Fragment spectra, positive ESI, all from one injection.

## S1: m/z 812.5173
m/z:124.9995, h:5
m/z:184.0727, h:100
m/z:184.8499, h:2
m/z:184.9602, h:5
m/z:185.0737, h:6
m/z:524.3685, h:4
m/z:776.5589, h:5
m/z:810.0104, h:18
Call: Precursor ion composition C47H75NO8P+; no structure assigned. It comes off at 438 s.
Peak assignments: 124.9995: C2H6O4P+ | 184.0727: C5H15NO4P+

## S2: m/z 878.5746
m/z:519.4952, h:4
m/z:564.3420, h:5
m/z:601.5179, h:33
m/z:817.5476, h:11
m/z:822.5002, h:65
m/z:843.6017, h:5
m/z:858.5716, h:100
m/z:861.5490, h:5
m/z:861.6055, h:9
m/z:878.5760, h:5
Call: [M+NH4]+ of PI 36:3, C45H81O13P (rule-based lipid annotation). It comes off at 321 s.
Peak assignments: 601.5179: C39H69O4+ | 817.5476: C43H80NO11P+• | 861.5490: C45H82O13P+ (loss of NH3) | 878.5760: precursor

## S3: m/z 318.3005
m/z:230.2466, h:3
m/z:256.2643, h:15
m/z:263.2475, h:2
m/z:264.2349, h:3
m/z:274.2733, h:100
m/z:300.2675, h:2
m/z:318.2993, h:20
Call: Composition C18H40NO3+; not identified further. It comes off at 70 s.
Peak assignments: 256.2643: C16H34NO+ (loss of C2H6O2) | 274.2733: C16H36NO2+ (loss of C2H4O) | 318.2993: precursor

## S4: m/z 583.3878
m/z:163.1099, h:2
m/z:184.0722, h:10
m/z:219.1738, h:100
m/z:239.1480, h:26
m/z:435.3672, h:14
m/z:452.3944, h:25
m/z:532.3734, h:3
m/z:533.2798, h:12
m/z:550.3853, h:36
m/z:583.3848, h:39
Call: Unknown. It comes off at 159 s.

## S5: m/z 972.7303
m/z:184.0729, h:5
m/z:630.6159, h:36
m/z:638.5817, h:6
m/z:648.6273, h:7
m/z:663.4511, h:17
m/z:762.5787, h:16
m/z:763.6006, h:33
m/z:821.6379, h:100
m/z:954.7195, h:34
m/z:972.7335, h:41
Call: Ion C54H102NO13+, likely [M+H]+ of C54H101NO13; structure open. Class: Sphingolipids. It comes off at 462 s.
Peak assignments: 630.6159: C42H80NO2+ | 648.6273: C42H82NO3+ | 763.6006: C45H81NO8+• | 821.6379: C45H89O12+ | 954.7195: C54H100NO12+ (loss of H2O) | 972.7335: precursor

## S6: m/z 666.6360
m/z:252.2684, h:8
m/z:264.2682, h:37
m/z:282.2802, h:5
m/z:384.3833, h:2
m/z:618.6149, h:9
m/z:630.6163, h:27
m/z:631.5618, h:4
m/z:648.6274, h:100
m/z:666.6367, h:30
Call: Composition C42H84NO4+; not identified further. It comes off at 523 s.
Peak assignments: 252.2684: C17H34N+ | 264.2682: C18H34N+ | 282.2802: C18H36NO+ | 618.6149: C41H80NO2+ (loss of CH4O2) | 630.6163: C42H80NO2+ (loss of 2 H2O) | 648.6274: C42H82NO3+ (loss of H2O) | 666.6367: precursor

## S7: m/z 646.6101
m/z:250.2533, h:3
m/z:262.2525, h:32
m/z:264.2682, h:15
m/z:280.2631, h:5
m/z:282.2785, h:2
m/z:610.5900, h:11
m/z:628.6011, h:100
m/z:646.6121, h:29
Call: Ion C42H80NO3+, likely [M+H]+ of C42H79NO3; structure open. Class: Sphingolipids. It comes off at 493 s.
Peak assignments: 262.2525: C18H32N+ | 264.2682: C18H34N+ | 280.2631: C18H34NO+ | 610.5900: C42H76NO+ (loss of 2 H2O) | 628.6011: C42H78NO2+ (loss of H2O) | 646.6121: precursor

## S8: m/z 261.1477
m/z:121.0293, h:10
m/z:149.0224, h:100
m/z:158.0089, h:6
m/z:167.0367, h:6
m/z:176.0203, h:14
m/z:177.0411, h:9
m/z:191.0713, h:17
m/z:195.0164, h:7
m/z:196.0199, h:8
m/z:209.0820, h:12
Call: Composition C16H21O3+; not identified further. It comes off at 222 s.
Peak assignments: 121.0293: C7H5O2+ | 149.0224: C8H5O3+ | 191.0713: C11H11O3+ (loss of C5H10)
Possible structures for C16H22O4 [M+H-H2O]+ (probability): Dibutyl phthalate, CCCCOC(=O)c1ccccc1C(=O)OCCCC 0.26 | something else 0.74

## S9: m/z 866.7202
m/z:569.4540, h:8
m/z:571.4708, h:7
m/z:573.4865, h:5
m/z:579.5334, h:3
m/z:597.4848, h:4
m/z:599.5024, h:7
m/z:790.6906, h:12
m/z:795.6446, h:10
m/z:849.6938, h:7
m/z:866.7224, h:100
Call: Composition C55H96NO6+; not identified further. Class: Glycerolipids. It comes off at 582 s.
Peak assignments: 569.4540: C37H61O4+ | 571.4708: C37H63O4+ | 573.4865: C37H65O4+ | 579.5334: C37H71O4+ | 597.4848: C39H65O4+ | 599.5024: C39H67O4+ | 790.6906: C49H92NO6+ (loss of C6H4) | 795.6446: C51H87O6+ (loss of C4H9N) | 849.6938: C55H93O6+ (loss of NH3) | 866.7224: precursor

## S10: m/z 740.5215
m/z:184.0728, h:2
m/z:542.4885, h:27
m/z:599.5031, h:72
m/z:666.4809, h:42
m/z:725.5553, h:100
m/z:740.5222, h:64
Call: PE 36:4, C41H74NO8P, [M+H]+; phosphatidylethanolamine by its class-specific fragments. Sum composition; the individual chains are not resolved. It comes off at 366 s.
Peak assignments: 599.5031: C39H67O4+ | 666.4809: C38H69NO6P+ (loss of C3H6O2) | 740.5222: precursor

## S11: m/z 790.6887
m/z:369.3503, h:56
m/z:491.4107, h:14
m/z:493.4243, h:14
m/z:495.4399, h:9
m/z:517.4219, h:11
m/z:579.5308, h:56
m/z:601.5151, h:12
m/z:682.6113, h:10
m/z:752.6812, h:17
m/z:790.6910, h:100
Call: Composition C49H92NO6+; not identified further. Class: Glycerolipids. It comes off at 582 s.
Peak assignments: 369.3503: C27H45+ | 491.4107: C31H55O4+ | 493.4243: C31H57O4+ | 495.4399: C31H59O4+ | 517.4219: C33H57O4+ | 579.5308: C37H71O4+ | 601.5151: C39H69O4+ | 752.6812: C46H90NO6+ (loss of C3H2) | 790.6910: precursor

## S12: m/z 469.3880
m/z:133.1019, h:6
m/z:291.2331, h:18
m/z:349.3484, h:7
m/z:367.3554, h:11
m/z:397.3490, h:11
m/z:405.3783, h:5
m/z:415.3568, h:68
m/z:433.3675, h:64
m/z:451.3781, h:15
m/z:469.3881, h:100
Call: Ion C28H53O5+, likely [M+H]+ of C28H52O5; structure open. It comes off at 85 s.
Peak assignments: 133.1019: C10H13+ | 349.3484: C24H45O+ | 367.3554: C24H47O2+ | 397.3490: C28H45O+ (loss of H8O4) | 415.3568: C28H47O2+ (loss of 3 H2O) | 433.3675: C28H49O3+ (loss of 2 H2O) | 451.3781: C28H51O4+ (loss of H2O) | 469.3881: precursor

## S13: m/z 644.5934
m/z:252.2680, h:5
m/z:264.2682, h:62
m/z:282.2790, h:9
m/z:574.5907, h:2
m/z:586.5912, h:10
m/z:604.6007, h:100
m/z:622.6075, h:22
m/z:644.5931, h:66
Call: Ion C40H79NNaO3+, likely [M+Na]+ of C40H79NO3; structure open. Class: Sphingolipids. It comes off at 510 s.
Peak assignments: 252.2680: C17H34N+ | 282.2790: C18H36NO+ | 644.5931: precursor

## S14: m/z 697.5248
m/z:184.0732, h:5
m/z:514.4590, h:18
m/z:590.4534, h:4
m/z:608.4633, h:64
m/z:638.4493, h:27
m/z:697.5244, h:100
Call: Ion C37H75N2NaO6P+, likely [M+Na]+ of C37H75N2O6P; structure open. Class: Sphingolipids. It comes off at 322 s.
Peak assignments: 638.4493: C34H66NNaO6P+ (loss of C3H9N) | 697.5244: precursor

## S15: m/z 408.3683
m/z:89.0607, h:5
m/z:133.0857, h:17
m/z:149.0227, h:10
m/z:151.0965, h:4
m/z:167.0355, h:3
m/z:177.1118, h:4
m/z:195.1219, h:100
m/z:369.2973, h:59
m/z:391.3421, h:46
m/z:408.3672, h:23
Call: Ion C22H50NO5+, likely [M+NH4]+ of C22H46O5; structure open. Class: Organooxygen compounds. It comes off at 167 s.
Peak assignments: 195.1219: C8H19O5+ | 391.3421: C22H47O5+ (loss of NH3) | 408.3672: precursor
Possible structures for C22H46O5 [M+NH4]+ (probability): 2-[2-[2-(2-tetradecoxyethoxy)ethoxy]ethoxy]ethanol, CCCCCCCCCCCCCCOCCOCCOCCOCCO 0.50 | something else 0.50

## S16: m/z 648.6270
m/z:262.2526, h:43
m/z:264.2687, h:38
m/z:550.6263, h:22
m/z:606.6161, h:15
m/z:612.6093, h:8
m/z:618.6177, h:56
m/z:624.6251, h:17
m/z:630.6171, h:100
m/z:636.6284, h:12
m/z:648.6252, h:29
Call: ceramide; Cer 42:2;O2; C42H81NO3; [M+H]+. Sum composition; the individual chains are not resolved. It comes off at 520 s.
Peak assignments: 262.2526: C18H32N+ | 264.2687: C18H34N+ | 550.6263: C38H80N+ (loss of C4H2O3) | 606.6161: C40H80NO2+ (loss of C2H2O) | 612.6093: C42H78NO+ (loss of 2 H2O) | 618.6177: C41H80NO2+ (loss of CH2O) | 630.6171: C42H80NO2+ (loss of H2O) | 648.6252: precursor

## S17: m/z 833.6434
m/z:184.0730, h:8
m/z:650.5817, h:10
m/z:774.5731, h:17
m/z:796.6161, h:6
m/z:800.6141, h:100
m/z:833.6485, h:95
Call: [M+Na]+ of SM 42:3;O2, C47H91N2O6P. It comes off at 451 s.
Peak assignments: 774.5731: C44H82NNaO6P+ (loss of C3H9N) | 833.6485: precursor

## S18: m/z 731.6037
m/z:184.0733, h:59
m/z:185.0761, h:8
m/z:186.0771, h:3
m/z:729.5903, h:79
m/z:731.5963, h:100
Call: sphingomyelin; SM 36:1;O2; C41H83N2O6P; [M+H]+. Sum composition; the individual chains are not resolved. It comes off at 369 s.
Peak assignments: 184.0733: C5H15NO4P+

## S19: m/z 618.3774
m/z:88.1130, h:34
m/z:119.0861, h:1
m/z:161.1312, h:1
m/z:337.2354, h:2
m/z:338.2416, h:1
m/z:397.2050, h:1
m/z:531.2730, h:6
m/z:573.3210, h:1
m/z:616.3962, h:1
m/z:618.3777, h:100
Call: Unknown. It comes off at 182 s.

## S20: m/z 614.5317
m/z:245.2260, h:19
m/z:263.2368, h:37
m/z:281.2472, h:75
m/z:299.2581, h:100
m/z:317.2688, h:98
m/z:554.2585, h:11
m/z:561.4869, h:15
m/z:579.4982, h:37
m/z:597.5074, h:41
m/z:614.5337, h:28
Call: Composition C36H72NO6+; not identified further. It comes off at 174 s.
Peak assignments: 245.2260: C18H29+ | 263.2368: C18H31O+ | 281.2472: C18H33O2+ | 299.2581: C18H35O3+ | 317.2688: C18H37O4+ | 561.4869: C36H65O4+ (loss of 2 H2O + NH3) | 579.4982: C36H67O5+ (loss of H2O + NH3) | 597.5074: C36H69O6+ (loss of NH3) | 614.5337: precursor

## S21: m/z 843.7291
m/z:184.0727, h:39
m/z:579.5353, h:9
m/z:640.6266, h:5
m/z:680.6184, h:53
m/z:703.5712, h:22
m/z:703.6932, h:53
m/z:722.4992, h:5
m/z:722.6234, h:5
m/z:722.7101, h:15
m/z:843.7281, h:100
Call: [M+H]+ of SM 44:1;O2, C49H99N2O6P (rule-based lipid annotation). Only the total of carbons and double bonds is known. It comes off at 553 s.
Peak assignments: 184.0727: C5H15NO4P+ | 703.5712: C39H80N2O6P+ | 843.7281: precursor

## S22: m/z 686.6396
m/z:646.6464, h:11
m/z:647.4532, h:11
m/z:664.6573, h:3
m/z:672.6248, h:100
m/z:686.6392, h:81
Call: [M+Na]+ of Cer 43:1;O2, C43H85NO3. This ion alone may not settle the call. It comes off at 547 s.
Peak assignments: 672.6248: C42H83NNaO3+ (loss of CH2) | 686.6392: precursor

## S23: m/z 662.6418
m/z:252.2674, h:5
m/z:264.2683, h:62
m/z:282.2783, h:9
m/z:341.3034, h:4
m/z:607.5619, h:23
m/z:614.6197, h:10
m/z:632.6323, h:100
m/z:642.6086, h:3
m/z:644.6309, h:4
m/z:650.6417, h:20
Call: [M+H]+ of Cer 18:1;O2/25:1, C43H83NO3 (rule-based lipid annotation). It comes off at 533 s.
Peak assignments: 252.2674: C17H34N+ | 264.2683: C18H34N+ | 282.2783: C18H36NO+ | 341.3034: C21H41O3+ | 614.6197: C42H80NO+ (loss of CH4O2) | 632.6323: C42H82NO2+ (loss of CH2O) | 644.6309: C43H82NO2+ (loss of H2O)

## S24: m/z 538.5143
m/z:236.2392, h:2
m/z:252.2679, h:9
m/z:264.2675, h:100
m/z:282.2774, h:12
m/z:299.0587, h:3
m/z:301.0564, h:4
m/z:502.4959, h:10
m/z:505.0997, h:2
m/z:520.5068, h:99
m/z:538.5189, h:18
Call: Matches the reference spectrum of Cer 18:1;O2/16:0: C34H67NO3, ion [M+H]+. Double-bond positions are not determined. Belongs to ceramide. It comes off at 414 s.
Peak assignments: 252.2679: C17H34N+ | 264.2675: C18H34N+ | 282.2774: C18H36NO+ | 502.4959: C34H64NO+ (loss of 2 H2O) | 520.5068: C34H66NO2+ (loss of H2O) | 538.5189: precursor

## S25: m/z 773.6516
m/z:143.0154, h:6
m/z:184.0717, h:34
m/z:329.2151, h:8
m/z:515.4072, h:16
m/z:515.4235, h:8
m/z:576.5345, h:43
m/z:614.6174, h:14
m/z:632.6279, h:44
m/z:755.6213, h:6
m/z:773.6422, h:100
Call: Level 4: C44H90N2O6P+. It comes off at 505 s.
Peak assignments: 515.4235: C30H60O4P+ | 576.5345: C37H70NO3+

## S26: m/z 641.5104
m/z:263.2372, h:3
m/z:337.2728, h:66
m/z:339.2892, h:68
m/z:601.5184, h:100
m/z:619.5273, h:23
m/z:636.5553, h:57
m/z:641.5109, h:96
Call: Ion C39H70NaO5+, likely [M+Na]+ of C39H70O5; structure open. Class: Glycerolipids. It comes off at 463 s.

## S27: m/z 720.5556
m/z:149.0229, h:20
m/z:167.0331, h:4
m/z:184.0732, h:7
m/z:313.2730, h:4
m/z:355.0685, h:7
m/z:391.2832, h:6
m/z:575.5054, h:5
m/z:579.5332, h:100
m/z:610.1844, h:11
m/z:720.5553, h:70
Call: Composition C39H79NO8P+; not identified further. Class: Glycerophospholipids. It comes off at 455 s.
Peak assignments: 149.0229: C8H5O3+ | 184.0732: C5H15NO4P+ | 313.2730: C19H37O3+ | 391.2832: C24H39O4+ | 575.5054: C37H67O4+ | 579.5332: C37H71O4+ | 720.5553: precursor

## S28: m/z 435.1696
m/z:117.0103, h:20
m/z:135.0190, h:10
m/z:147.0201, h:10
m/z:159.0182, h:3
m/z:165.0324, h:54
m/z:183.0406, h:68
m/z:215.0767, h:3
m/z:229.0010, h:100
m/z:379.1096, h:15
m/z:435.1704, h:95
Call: Ion C19H33O7P2+, likely [M+H]+ of C19H32O7P2; structure open. Class: Benzene and substituted derivatives. It comes off at 120 s.
Peak assignments: 147.0201: C5H8O3P+ | 229.0010: C5H11O6P2+ | 379.1096: C15H25O7P2+ (loss of C4H8) | 435.1704: precursor
Possible structures for C19H32O7P2 [M+H]+ (probability): CC(C)(C)c1ccc(OP2OCC(CO)(COP(O)O)CO2)c(C(C)(C)C)c1 (in silico) 0.20 | something else 0.80

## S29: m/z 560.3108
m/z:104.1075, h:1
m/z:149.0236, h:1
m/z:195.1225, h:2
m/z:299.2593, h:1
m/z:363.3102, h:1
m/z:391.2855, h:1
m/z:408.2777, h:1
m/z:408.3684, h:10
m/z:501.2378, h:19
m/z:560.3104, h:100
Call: [M+K]+ of LPC 18:1, C26H52NO7P. This ion alone may not settle the call. It comes off at 109 s.
Peak assignments: 104.1075: C5H14NO+ | 299.2593: C18H35O3+ | 391.2855: C24H39O4+ | 501.2378: C23H43KO7P+ (loss of C3H9N) | 560.3104: precursor

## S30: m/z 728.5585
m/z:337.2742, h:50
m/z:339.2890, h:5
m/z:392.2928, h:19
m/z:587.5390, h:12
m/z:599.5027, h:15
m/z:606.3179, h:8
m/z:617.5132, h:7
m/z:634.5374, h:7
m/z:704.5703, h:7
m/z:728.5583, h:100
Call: Composition C41H79NO7P+; not identified further. Class: Glycerophospholipids. It comes off at 442 s.
Peak assignments: 337.2742: C21H37O3+ | 339.2890: C21H39O3+ | 587.5390: C39H71O3+ | 599.5027: C39H67O4+ | 728.5583: precursor

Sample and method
Sample origin: Homo sapiens
Material: plasma
Title: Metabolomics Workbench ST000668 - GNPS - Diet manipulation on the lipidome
